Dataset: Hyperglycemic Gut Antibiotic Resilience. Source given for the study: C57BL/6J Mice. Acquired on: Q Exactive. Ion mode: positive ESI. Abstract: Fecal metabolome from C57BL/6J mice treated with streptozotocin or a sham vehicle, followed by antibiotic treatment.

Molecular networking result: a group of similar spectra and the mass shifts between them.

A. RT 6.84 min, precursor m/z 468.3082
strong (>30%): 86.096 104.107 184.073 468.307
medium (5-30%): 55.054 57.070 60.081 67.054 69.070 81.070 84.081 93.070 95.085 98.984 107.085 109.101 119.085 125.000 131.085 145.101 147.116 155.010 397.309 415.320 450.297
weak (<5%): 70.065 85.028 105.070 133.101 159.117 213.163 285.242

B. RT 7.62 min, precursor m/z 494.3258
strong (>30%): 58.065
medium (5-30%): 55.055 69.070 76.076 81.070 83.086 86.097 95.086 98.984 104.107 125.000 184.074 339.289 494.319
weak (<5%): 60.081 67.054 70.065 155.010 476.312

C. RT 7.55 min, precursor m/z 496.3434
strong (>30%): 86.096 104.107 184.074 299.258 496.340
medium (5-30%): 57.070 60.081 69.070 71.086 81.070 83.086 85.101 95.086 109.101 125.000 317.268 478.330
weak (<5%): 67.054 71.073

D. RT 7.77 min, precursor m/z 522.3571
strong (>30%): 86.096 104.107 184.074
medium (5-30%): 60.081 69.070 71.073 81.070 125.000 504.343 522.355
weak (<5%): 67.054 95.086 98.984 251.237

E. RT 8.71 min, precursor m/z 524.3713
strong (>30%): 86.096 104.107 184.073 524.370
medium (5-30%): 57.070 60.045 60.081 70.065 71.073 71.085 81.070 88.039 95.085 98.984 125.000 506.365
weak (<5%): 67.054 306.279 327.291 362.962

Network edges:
D = C +C2H2 (26.014)
E = D +H2 (2.014)
D = A +C4H6 (54.049)
D = B +C2H4 (28.031)

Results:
D: lysophosphatidylcholine; LPC 18:1; C26H52NO7P; [M+H]+.
C: The ion is C24H51NO7P+.
E: The ion is C26H55NO7P+. (p = 1.00)
A: lysophosphatidylcholine; LPC 14:0; C22H46NO7P; [M+H]+. The spectrum gives chain length, not branching or attachment site.
B: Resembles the [M]+ spectrum of LPC 18:1 (m/z 522.3554); the precursor differs by -C2H4. (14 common, 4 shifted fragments) Ion formula C24H49NO7P+. The link is tentative.
